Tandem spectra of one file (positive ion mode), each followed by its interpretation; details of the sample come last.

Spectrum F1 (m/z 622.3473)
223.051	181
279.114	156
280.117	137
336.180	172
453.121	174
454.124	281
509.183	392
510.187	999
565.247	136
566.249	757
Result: No confident match or formula. Retention time: 4.8 min.

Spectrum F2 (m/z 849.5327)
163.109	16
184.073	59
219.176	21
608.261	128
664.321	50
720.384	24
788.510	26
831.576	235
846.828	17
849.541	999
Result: Not annotated. Retention time: 4.3 min.

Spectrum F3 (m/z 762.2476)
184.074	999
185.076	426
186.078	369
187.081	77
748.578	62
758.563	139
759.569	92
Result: Unknown. Retention time: 6.3 min.

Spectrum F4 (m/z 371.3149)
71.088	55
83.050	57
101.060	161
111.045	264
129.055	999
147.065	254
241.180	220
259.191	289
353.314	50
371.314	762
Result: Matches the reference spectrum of Di(2-ethylhexyl) adipate. Formula C22H42O4, ion [M+H]+, structure CCCCC(CC)COC(=O)CCCCC(=O)OCC(CC)CCCC. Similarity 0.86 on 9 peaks. Retention time: 4.2 min.
Assigned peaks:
- 101.060 C5H9O2+
- 111.045 C6H7O2+
- 129.055 C6H9O3+
- 147.065 C6H11O4+
- 241.180 C14H25O3+ from *C(=O)CCCCC(=O)OCC(CC)CCCC
- 259.191 C14H27O4+ from *OC(=O)CCCCC(=O)OCC(CC)CCCC
- 371.314 precursor

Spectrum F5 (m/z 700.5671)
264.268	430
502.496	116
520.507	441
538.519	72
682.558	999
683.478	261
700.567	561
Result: Fragments are those of a hexosylceramide. Mass fits HexCer 18:1;O2/16:0, C40H77NO8, as [M+H]+. Retention time: 6.2 min.
Assigned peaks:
- 264.268 C18H34N+
- 502.496 C34H64NO+
- 520.507 C34H66NO2+
- 538.519 C34H68NO3+
- 682.558 C40H76NO7+ loss of H2O
- 700.567 precursor

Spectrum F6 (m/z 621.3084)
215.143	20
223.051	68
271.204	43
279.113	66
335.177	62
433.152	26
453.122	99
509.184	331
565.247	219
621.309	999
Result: Ion C33H51O7P2+, likely [M+H]+ of C33H50O7P2; structure open. Retention time: 4.7 min.
Ranked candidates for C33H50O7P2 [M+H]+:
- CC(C)(C)c1ccc(OP2OCC3(CO2)COP(=O)(Oc2ccc(C(C)(C)C)cc2C(C)(C)C)OC3)c(C(C)(C)C)c1, p=0.30
- CC(C)(C)c1ccc(OP2(=O)OCC3(CO2)COP(=O)(c2ccc(C(C)(C)C)cc2C(C)(C)C)OC3)c(C(C)(C)C)c1 (in silico), p=0.04
- something else, p=0.66
Assigned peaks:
- 215.143 C15H19O+
- 223.051 C11H12O3P+
- 271.204 C19H27O+
- 433.152 C19H31O7P2+
- 453.122 C21H27O7P2+
- 509.184 C25H35O7P2+
- 565.247 C29H43O7P2+ loss of C4H8
- 621.309 precursor

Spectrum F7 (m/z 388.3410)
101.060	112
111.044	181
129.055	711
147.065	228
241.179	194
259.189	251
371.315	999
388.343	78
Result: Composition C22H46NO4+; not identified further. Retention time: 4.2 min.
Assigned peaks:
- 101.060 C5H9O2+
- 111.044 C6H7O2+
- 129.055 C6H9O3+
- 147.065 C6H11O4+
- 259.189 C14H27O4+
- 371.315 C22H43O4+ loss of NH3
- 388.343 precursor

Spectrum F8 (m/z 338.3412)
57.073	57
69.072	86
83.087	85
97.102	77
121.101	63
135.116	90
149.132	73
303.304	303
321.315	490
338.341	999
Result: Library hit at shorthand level: FA 22:1 amide | C22H43NO | [M+H]+. Retention time: 4.5 min.
Assigned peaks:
- 83.087 C6H11+
- 97.102 C7H13+
- 121.101 C9H13+
- 135.116 C10H15+
- 149.132 C11H17+
- 303.304 C22H39+ loss of H2O + NH3
- 321.315 C22H41O+ loss of NH3
- 338.341 precursor

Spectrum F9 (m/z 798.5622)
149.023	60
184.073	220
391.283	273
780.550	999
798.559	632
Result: Ion C44H81NO9P+, likely [M+H]+ of C44H80NO9P; structure open. Retention time: 4.0 min.
Assigned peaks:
- 149.023 C8H5O3+
- 184.073 C5H15NO4P+
- 391.283 C24H39O4+
- 780.550 C44H79NO8P+ loss of H2O
- 798.559 precursor

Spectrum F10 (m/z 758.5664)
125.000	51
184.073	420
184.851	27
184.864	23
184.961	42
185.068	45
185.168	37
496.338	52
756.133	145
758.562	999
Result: [M+H]+ of PC 34:2, C42H80NO8P (rule-based lipid annotation). Retention time: 6.3 min.
Assigned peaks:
- 125.000 C2H6O4P+
- 184.073 C5H15NO4P+
- 185.068 C8H11NO4+•
- 496.338 C24H51NO7P+
- 758.562 precursor

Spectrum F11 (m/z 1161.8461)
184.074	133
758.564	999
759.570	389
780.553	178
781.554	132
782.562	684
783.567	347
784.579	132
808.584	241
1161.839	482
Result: Unknown. Retention time: 6.3 min.

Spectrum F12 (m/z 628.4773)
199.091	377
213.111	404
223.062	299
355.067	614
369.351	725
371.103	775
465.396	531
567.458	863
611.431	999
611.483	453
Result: Not annotated. Retention time: 4.5 min.

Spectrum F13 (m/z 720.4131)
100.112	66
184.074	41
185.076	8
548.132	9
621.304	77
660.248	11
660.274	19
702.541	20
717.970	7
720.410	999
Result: Unknown. Retention time: 4.7 min.

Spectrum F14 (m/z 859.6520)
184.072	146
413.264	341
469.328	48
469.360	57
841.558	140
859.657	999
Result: Unassigned. Retention time: 5.5 min.

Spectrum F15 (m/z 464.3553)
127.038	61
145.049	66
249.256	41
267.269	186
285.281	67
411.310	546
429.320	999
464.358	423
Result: Ion C24H50NO7+, likely [M+NH4]+ of C24H46O7; structure open. Retention time: 3.1 min.
Ranked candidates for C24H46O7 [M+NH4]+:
- CCCCCCCCCCCCCCCCCC(=O)OCC1OC(O)C(O)C(O)C1O, p=0.21
- CCCCCCCCCCCCCCCCCC(=O)OC1C(O)OC(CO)C(O)C1O, p=0.05
- CCCCCCCCCCCCCCCCCC(=O)OC1C(O)C(O)OC(CO)C1O, p=0.04
- CCCCCCCCCCCCCCCCCC(=O)OC1C(O)C(O)C(O)C(O)C1O, p=0.04
- CCCCCCCCCCCCCCCCCC(=O)OCC(O)C(O)C(O)C(O)C=O, p=0.03
- something else, p=0.63
Assigned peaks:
- 145.049 C6H9O4+
- 249.256 C18H33+
- 267.269 C18H35O+
- 411.310 C24H43O5+ loss of 2 H2O + NH3
- 429.320 C24H45O6+ loss of H2O + NH3
- 464.358 precursor

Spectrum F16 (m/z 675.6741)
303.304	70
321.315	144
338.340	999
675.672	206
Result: Composition C44H87N2O2+; not identified further. Likely class: Fatty Acyls. Retention time: 4.5 min.
Assigned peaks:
- 303.304 C22H39+
- 321.315 C22H41O+
- 338.340 C22H44NO+
- 675.672 precursor

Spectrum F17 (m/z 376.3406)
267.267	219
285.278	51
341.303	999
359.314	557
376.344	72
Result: Ion C21H46NO4+, likely [M+NH4]+ of C21H42O4; structure open. Retention time: 3.7 min.
Assigned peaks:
- 267.267 C18H35O+
- 285.278 C18H37O2+ loss of C3H9NO2
- 341.303 C21H41O3+ loss of H2O + NH3
- 359.314 C21H43O4+ loss of NH3
- 376.344 precursor

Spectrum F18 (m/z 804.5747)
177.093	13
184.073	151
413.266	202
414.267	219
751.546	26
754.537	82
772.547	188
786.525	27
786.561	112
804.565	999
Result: No confident match or formula. Retention time: 3.8 min.

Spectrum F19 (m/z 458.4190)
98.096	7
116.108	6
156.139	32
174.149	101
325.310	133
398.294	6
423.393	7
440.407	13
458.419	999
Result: Ion C27H56NO4+, likely [M+H]+ of C27H55NO4; structure open. Retention time: 5.1 min.
Ranked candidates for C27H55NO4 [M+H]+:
- CCCCCCCCCCCCCCCCCC(=O)OC(C)CN(CC(C)O)CC(C)O (in silico), p=0.10
- something else, p=0.90
Assigned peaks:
- 98.096 C6H12N+
- 116.108 C6H14NO+
- 156.139 C9H18NO+
- 174.149 C9H20NO2+
- 325.310 C21H41O2+
- 440.407 C27H54NO3+ loss of H2O
- 458.419 precursor

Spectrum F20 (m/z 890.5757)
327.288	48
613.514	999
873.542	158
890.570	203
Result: Ion C46H85NO13P+, likely [M+NH4]+ of C46H81O13P; structure open. Retention time: 5.6 min.
Assigned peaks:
- 327.288 C20H39O3+
- 890.570 precursor

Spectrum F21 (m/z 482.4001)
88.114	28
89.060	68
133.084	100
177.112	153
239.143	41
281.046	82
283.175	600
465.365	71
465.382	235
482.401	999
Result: Ion C25H56NO7+, likely [M+NH4]+ of C25H52O7; structure open. Likely class: Organooxygen compounds. Retention time: 3.1 min.
Ranked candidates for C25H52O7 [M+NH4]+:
- CCCCCCCCCCCCCOCCOCCOCCOCCOCCOCCO, p=0.22
- CCCCCCCCCCCC(C)OCCOCCOCCOCCOCCOCCO (in silico), p=0.10
- something else, p=0.68
Assigned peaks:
- 283.175 C12H27O7+
- 482.401 precursor

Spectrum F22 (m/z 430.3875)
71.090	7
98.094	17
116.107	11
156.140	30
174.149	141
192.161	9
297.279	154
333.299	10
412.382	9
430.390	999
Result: Ion C25H52NO4+, likely [M+H]+ of C25H51NO4; structure open. Retention time: 4.3 min.
Ranked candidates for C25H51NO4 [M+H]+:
- CCCCCCCCCCCCCCCC(=O)OC(C)CN(CC(C)O)CC(C)O (in silico), p=0.17
- something else, p=0.83
Assigned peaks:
- 116.107 C6H14NO+
- 174.149 C9H20NO2+
- 297.279 C19H37O2+
- 333.299 C19H41O4+ loss of C6H11N
- 412.382 C25H50NO3+ loss of H2O
- 430.390 precursor

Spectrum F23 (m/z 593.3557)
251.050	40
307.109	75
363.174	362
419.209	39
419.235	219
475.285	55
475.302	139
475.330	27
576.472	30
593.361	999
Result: No annotation. Retention time: 3.2 min.

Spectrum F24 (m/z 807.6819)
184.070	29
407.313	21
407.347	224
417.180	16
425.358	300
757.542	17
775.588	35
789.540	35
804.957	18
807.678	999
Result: Not annotated. Retention time: 3.8 min.

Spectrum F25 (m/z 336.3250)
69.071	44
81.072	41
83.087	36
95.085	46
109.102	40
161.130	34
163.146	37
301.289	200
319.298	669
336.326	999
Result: Composition C22H42NO+; not identified further. Retention time: 3.8 min.
Assigned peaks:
- 69.071 C5H9+
- 95.085 C7H11+
- 109.102 C8H13+
- 301.289 C22H37+ loss of H2O + NH3
- 319.298 C22H39O+ loss of NH3
- 336.326 precursor

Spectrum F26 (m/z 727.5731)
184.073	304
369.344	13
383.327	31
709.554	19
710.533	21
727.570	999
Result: [M+H]+ of SM 36:3;O2, C41H79N2O6P (rule-based lipid annotation). Retention time: 5.6 min.
Assigned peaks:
- 184.073 C5H15NO4P+
- 383.327 C22H43N2O3+
- 727.570 precursor

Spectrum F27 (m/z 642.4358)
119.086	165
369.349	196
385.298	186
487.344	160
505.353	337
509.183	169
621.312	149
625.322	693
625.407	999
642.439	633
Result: Not annotated. Retention time: 4.7 min.

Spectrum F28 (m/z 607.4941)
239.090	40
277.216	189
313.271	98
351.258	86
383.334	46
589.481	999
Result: Ion C37H67O6+, likely [M+H]+ of C37H66O6; structure open. Retention time: 6.1 min.
Assigned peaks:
- 239.090 C12H15O5+
- 277.216 C18H29O2+
- 589.481 C37H65O5+ loss of H2O

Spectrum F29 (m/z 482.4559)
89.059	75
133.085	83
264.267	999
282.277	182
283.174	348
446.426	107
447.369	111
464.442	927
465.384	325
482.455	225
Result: [M+H]+ of Cer 18:1;O2/12:0, C30H59NO3 (rule-based lipid annotation). Retention time: 5.6 min.
Assigned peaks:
- 264.267 C18H34N+
- 282.277 C18H36NO+
- 482.455 precursor

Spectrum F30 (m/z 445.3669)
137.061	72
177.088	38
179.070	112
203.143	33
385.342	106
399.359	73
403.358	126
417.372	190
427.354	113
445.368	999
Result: Composition C29H49O3+; not identified further. Likely class: Prenol lipids. Retention time: 5.0 min.
Assigned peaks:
- 137.061 C8H9O2+
- 179.070 C10H11O3+
- 203.143 C14H19O+
- 403.358 C27H47O2+ loss of C2H2O
- 417.372 C28H49O2+ loss of CO
- 427.354 C29H47O2+ loss of H2O
- 445.368 precursor

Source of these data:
Sample origin: Rattus norvegicus
Method: reversed phase LC-QTOF
Feeding state: Fast
Genotype: low capacity runner
Material: plasma
Treatment: caloric restriction 40%
Time: 52 weeks of diet
Project: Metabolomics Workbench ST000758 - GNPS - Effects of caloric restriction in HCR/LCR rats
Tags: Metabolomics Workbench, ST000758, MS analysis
